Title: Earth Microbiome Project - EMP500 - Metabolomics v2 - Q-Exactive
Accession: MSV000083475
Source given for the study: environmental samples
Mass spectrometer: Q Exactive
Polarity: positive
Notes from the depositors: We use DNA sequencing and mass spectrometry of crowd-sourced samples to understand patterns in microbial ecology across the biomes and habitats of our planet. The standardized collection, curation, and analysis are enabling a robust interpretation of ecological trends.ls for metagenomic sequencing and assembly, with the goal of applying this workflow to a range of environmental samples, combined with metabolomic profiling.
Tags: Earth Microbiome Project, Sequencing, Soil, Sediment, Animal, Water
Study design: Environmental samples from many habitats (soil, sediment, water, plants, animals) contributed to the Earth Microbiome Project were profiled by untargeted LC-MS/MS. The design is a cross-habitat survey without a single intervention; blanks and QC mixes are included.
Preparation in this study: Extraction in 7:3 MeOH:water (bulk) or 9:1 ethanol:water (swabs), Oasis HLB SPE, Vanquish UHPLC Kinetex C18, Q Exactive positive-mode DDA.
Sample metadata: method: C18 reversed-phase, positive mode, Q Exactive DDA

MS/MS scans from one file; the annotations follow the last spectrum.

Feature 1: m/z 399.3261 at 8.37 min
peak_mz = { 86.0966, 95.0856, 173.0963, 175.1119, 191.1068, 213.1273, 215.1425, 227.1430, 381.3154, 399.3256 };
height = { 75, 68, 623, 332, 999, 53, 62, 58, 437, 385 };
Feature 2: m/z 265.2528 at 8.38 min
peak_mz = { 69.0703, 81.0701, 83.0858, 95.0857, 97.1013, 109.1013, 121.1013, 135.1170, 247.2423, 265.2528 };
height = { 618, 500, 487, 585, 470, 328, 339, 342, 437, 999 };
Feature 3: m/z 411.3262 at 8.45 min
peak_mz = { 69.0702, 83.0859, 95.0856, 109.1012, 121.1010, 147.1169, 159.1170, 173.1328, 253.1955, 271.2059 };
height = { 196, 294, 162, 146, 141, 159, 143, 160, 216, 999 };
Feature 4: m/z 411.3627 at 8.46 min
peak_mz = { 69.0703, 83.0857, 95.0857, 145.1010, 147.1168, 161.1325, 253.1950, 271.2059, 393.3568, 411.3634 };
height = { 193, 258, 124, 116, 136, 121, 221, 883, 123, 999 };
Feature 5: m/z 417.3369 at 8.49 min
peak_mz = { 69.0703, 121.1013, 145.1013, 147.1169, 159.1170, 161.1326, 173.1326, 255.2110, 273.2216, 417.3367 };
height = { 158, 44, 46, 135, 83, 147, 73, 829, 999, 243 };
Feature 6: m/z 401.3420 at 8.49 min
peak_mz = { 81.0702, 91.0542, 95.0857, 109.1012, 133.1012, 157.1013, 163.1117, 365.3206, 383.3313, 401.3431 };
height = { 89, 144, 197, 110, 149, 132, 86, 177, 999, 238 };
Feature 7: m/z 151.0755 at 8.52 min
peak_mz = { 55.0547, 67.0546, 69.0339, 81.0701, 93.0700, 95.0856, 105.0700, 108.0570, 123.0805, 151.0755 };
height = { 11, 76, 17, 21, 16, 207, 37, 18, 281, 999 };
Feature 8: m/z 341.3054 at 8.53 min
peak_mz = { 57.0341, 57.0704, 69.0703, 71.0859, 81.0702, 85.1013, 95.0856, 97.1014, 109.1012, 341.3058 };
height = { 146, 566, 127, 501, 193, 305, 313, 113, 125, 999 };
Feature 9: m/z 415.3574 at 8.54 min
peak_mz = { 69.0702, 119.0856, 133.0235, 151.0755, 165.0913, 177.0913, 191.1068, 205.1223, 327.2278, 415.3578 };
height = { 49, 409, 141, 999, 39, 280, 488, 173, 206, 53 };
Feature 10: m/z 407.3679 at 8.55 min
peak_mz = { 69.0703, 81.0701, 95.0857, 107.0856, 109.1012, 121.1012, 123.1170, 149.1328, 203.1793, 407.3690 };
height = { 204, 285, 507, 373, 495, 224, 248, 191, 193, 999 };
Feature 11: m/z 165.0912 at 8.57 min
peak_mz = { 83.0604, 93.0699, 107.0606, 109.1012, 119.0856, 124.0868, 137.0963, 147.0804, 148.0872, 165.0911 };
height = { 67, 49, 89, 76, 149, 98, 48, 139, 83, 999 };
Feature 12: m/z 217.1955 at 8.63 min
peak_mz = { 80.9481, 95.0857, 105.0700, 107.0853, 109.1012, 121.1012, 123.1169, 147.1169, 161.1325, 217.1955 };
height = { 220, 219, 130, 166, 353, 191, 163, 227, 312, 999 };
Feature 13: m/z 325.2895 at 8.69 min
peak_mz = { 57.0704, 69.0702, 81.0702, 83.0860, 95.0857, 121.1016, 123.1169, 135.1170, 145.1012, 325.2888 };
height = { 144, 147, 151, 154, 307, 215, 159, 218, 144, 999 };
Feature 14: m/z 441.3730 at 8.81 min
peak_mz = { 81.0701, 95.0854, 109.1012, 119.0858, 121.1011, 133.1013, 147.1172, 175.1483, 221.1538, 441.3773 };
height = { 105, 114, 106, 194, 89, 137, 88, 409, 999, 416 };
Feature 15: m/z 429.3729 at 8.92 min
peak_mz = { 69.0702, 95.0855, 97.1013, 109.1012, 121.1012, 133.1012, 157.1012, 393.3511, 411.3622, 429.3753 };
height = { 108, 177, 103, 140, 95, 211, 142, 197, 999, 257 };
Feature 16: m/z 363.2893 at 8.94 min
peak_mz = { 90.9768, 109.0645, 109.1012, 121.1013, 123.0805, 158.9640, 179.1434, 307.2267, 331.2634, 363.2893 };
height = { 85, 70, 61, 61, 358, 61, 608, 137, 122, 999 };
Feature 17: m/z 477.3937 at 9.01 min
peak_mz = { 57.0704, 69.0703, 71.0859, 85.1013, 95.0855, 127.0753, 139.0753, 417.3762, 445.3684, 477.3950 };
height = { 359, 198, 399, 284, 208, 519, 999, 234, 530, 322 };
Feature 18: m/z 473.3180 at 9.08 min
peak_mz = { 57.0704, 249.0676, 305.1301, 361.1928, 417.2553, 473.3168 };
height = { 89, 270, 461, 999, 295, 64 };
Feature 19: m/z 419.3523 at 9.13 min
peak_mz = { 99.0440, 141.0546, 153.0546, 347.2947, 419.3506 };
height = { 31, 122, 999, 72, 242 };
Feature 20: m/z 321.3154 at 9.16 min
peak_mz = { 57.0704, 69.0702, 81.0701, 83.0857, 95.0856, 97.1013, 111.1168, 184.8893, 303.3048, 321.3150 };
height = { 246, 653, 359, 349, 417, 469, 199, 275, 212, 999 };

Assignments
1 (399.3261): C27H43O2+; most likely C27H42O2 as [M+H]+. No structure assigned. Class: Steroids and steroid derivatives.
Possible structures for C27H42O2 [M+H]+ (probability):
  CC(C)CCCC(C)C1CCC2C3=C(CCC21C)C1(C)CCC(O)CC1=CC3=O (44%)
  CC1=C(C=CC2=CCCC3(C)C2CCC3C(C)CCCC(C)C)CC(O)CC1=O (6%)
  other (50%)
Peak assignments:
  399.3256: C27H43O2+ precursor
  381.3154: C27H41O+ loss of H2O
  227.1430: C16H19O+
  215.1425: C15H19O+
  213.1273: C15H17O+
  191.1068: C12H15O2+
  175.1119: C12H15O+
  173.0963: C12H13O+
  95.0856: C7H11+
2 (265.2528): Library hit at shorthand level: FA 18:1 | C18H34O2 | [M+H-H2O]+. Belongs to fatty acid.
Peak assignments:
  265.2528: C18H33O+ precursor
  247.2423: C18H31+ loss of H2O
  135.1170: C10H15+
  109.1013: C8H13+
  97.1013: C7H13+
  95.0857: C7H11+
  83.0858: C6H11+
  81.0701: C6H9+
  69.0703: C5H9+
3 (411.3262): Tentative composition C28H43O2+.
Peak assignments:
  271.2059: C19H27O+
  253.1955: C19H25+
  173.1328: C13H17+
  159.1170: C12H15+
  147.1169: C11H15+
  109.1012: C8H13+
  95.0856: C7H11+
  83.0859: C6H11+
  69.0702: C5H9+
4 (411.3627): Composition C29H47O+; not identified further. Class: Steroids and steroid derivatives.
Peak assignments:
  411.3634: C29H47O+ precursor
  271.2059: C19H27O+
  253.1950: C19H25+
  161.1325: C12H17+
  147.1168: C11H15+
  145.1010: C11H13+
  95.0857: C7H11+
  83.0857: C6H11+
  69.0703: C5H9+
5 (417.3369): C27H44O3, seen as [M+H]+. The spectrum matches Tigogenin, CC1CCC2(OC1)OC1CC3C4CCC5CC(O)CCC5(C)C4CCC3(C)C1C2C (MSI level 2).
Peak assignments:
  417.3367: C27H45O3+ precursor
  273.2216: C19H29O+
  255.2110: C19H27+
  173.1326: C13H17+
  161.1326: C12H17+
  159.1170: C12H15+
  147.1169: C11H15+
  145.1013: C11H13+
  69.0703: C5H9+
6 (401.3420): Composition C27H45O2+; not identified further. Class: Steroids and steroid derivatives.
Peak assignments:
  401.3431: C27H45O2+ precursor
  383.3313: C27H43O+ loss of H2O
  365.3206: C27H41+ loss of 2 H2O
  163.1117: C11H15O+
  157.1013: C12H13+
  133.1012: C10H13+
  109.1012: C8H13+
  95.0857: C7H11+
  91.0542: C7H7+
  81.0702: C6H9+
7 (151.0755): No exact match. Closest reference: 4-Methylcatechol, Cc1ccc(O)c(O)c1 ([M+H]+ 125.0597), shifted by +26.0157 (+C2H2). Formula C9H10O2, [M+H]+. Probably C2H2 more (two carbons and a double bond); the site is not known. May be an in-source fragment of 9.
Peak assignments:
  151.0755: C9H11O2+ precursor
  123.0805: C8H11O+ loss of CO
  105.0700: C8H9+ loss of CH2O2
  95.0856: C7H11+ loss of C2O2
  93.0700: C7H9+ loss of C2H2O2
  81.0701: C6H9+ loss of C3H2O2
  69.0339: C4H5O+ loss of C5H6O
  67.0546: C5H7+ loss of C4H4O2
  55.0547: C4H7+ loss of C5H4O2
8 (341.3054): Composition C21H41O3+; not identified further. Class: Glycerolipids.
Peak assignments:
  341.3058: C21H41O3+ precursor
  109.1012: C8H13+
  97.1014: C7H13+
  95.0856: C7H11+
  85.1013: C6H13+
  81.0702: C6H9+
  71.0859: C5H11+
  69.0703: C5H9+
  57.0704: C4H9+
  57.0341: C3H5O+
9 (415.3574): Composition C28H47O2+; not identified further.
Possible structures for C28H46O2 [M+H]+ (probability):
  CC(C)=CCCC(C)CCCC(C)CCCC1(C)CCc2cc(O)c(C)c(C)c2O1 (10%)
  CC(=CCCC(C)CCCC1(C)CCc2c(C)c(O)cc(C)c2O1)CCCC(C)C (8%)
  CC(=CCC1=CC(=O)C(C)=C(C)C1=O)CCCC(C)CCCC(C)CCCC(C)C (7%)
  other (75%)
Peak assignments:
  415.3578: C28H47O2+ precursor
  205.1223: C13H17O2+
  191.1068: C12H15O2+
  177.0913: C11H13O2+
  151.0755: C9H11O2+
  119.0856: C9H11+
  69.0702: C5H9+
10 (407.3679): Composition C30H47+; not identified further.
Peak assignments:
  407.3690: C30H47+ precursor
  203.1793: C15H23+
  149.1328: C11H17+
  123.1170: C9H15+
  109.1012: C8H13+
  107.0856: C8H11+
  95.0857: C7H11+
  81.0701: C6H9+
  69.0703: C5H9+
11 (165.0912): Composition C10H13O2+; not identified further.
Peak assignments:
  165.0911: C10H13O2+ precursor
  147.0804: C10H11O+ loss of H2O
  137.0963: C9H13O+ loss of CO
  119.0856: C9H11+ loss of CH2O2
  109.1012: C8H13+ loss of C2O2
  93.0699: C7H9+ loss of C3H4O2
12 (217.1955): Composition C16H25+; not identified further.
Peak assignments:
  217.1955: C16H25+ precursor
  161.1325: C12H17+ loss of C4H8
  147.1169: C11H15+ loss of C5H10
  123.1169: C9H15+ loss of C7H10
  109.1012: C8H13+
  107.0853: C8H11+
  105.0700: C8H9+
  95.0857: C7H11+
13 (325.2895): Composition C24H37+; not identified further.
Peak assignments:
  325.2888: C24H37+ precursor
  145.1012: C11H13+
  135.1170: C10H15+
  123.1169: C9H15+
  95.0857: C7H11+
  83.0860: C6H11+
  81.0702: C6H9+
  69.0702: C5H9+
  57.0704: C4H9+
14 (441.3730): Composition C30H49O2+; not identified further. Class: Prenol lipids.
Peak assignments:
  441.3773: C30H49O2+ precursor
  221.1538: C14H21O2+
  175.1483: C13H19+
  147.1172: C11H15+
  133.1013: C10H13+
  119.0858: C9H11+
  109.1012: C8H13+
  95.0854: C7H11+
  81.0701: C6H9+
15 (429.3729): C29H49O2+; most likely C29H48O2 as [M+H]+. No structure assigned. Class: Steroids and steroid derivatives.
Possible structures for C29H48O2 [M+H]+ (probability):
  6alpha-hydroxystigmast-4-en-3-one, CCC(CCC(C)C1CCC2C3CC(O)C4=CC(=O)CCC4(C)C3CCC12C)C(C)C (6%)
  CCC(CCC(C)C1CCC2C3C(=O)C=C4CC(O)CCC4(C)C3CCC12C)C(C)C (6%)
  other (88%)
Peak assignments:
  429.3753: C29H49O2+ precursor
  411.3622: C29H47O+ loss of H2O
  393.3511: C29H45+ loss of 2 H2O
  157.1012: C12H13+
  133.1012: C10H13+
  109.1012: C8H13+
  97.1013: C7H13+
  95.0855: C7H11+
  69.0702: C5H9+
16 (363.2893): Composition C23H39O3+; not identified further. Class: Fatty Acyls.
Peak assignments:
  363.2893: C23H39O3+ precursor
  331.2634: C22H35O2+ loss of CH4O
  307.2267: C19H31O3+ loss of C4H8
  179.1434: C12H19O+
  123.0805: C8H11O+
  109.1012: C8H13+
  109.0645: C7H9O+
17 (477.3937): Composition C30H53O4+; not identified further.
Peak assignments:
  477.3950: C30H53O4+ precursor
  445.3684: C29H49O3+ loss of CH4O
  139.0753: C8H11O2+
  127.0753: C7H11O2+
  95.0855: C7H11+
  85.1013: C6H13+
  71.0859: C5H11+
  69.0703: C5H9+
  57.0704: C4H9+
18 (473.3180): C29H46O3P+; most likely C29H45O3P as [M+H]+. No structure assigned. Class: Benzene and substituted derivatives.
Possible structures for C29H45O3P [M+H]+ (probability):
  CC(C)(C)c1ccc(OP(C)(=O)Oc2ccc(C(C)(C)C)cc2C(C)(C)C)c(C(C)(C)C)c1 (25%)
  bis(2,4-ditert-butylphenyl) methyl phosphite, COP(Oc1ccc(C(C)(C)C)cc1C(C)(C)C)Oc1ccc(C(C)(C)C)cc1C(C)(C)C (14%)
  Cc1cc(C(C)(C)C)c(OP(O)Oc2ccc(C(C)(C)C)cc2C(C)(C)C)c(C(C)(C)C)c1 (11%)
  other (50%)
Peak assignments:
  473.3168: C29H46O3P+ precursor
  417.2553: C25H38O3P+ loss of C4H8
  361.1928: C21H30O3P+
  305.1301: C17H22O3P+
  249.0676: C13H14O3P+
  57.0704: C4H9+
19 (419.3523): Composition C27H47O3+; not identified further.
Peak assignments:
  419.3506: C27H47O3+ precursor
  347.2947: C23H39O2+ loss of C4H8O
  153.0546: C8H9O3+
  141.0546: C7H9O3+
20 (321.3154): Composition C22H41O+; not identified further. Class: Fatty Acyls.
Peak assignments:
  321.3150: C22H41O+ precursor
  303.3048: C22H39+ loss of H2O
  111.1168: C8H15+
  97.1013: C7H13+
  95.0856: C7H11+
  83.0857: C6H11+
  81.0701: C6H9+
  69.0702: C5H9+
  57.0704: C4H9+
